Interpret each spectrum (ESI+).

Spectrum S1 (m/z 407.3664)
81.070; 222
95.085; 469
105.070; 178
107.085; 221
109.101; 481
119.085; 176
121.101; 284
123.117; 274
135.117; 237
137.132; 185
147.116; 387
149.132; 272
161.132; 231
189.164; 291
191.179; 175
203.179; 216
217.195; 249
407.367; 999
Main product ions: 189.164 C14H21+, 147.116 C11H15+, 123.117 C9H15+, 121.101 C9H13+, 109.101 C8H13+, 95.085 C7H11+. The ion is C30H47+. Estimated probability 0.97. Elutes at 5.7 min.

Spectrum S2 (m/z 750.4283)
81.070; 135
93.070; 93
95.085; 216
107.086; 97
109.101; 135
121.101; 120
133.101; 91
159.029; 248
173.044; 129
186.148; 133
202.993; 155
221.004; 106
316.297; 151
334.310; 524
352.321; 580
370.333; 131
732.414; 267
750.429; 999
Peaks explained: 732.414 C36H62NO14+, 352.321 C22H42NO2+, 334.310 C22H40NO+, 159.029 C6H7O5+, 95.085 C7H11+, 81.070 C6H9+. The ion is C36H64NO15+. Estimated probability 0.93. Elutes at 5.9 min.

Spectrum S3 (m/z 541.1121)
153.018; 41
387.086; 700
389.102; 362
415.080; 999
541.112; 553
Peaks explained: 415.080 C24H15O7+, 389.102 C23H17O6+, 387.086 C23H15O6+. C30H20O10, seen as [M+H]+. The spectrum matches Volkensiflavone, O=C1c2c(O)cc(O)cc2OC(c2ccc(O)cc2)C1c1c(O)cc(O)c2c(=O)cc(-c3ccc(O)cc3)oc12 (MSI level 2). Elutes at 5.7 min.

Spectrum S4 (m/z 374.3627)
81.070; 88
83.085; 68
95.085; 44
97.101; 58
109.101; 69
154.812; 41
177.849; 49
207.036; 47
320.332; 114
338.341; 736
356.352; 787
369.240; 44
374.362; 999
Assigned ions: 356.352 C22H46NO2+, 338.341 C22H44NO+. The ion is C22H48NO3+. Estimated probability 1.00. Elutes at 5.9 min.

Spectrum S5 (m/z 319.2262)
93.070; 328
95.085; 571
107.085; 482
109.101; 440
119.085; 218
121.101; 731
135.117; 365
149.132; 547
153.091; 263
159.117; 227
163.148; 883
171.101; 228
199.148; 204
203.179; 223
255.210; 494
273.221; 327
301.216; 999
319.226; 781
Peaks explained: 301.216 C20H29O2+, 163.148 C12H19+. The ion is C20H31O3+. Class: Prenol lipids. Estimated probability 1.00. Elutes at 5.8 min.

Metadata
Instrument: Q Exactive
Sample metadata: treatment: post-column sodium acetate; material: NIH natural product standard mixture
Dataset: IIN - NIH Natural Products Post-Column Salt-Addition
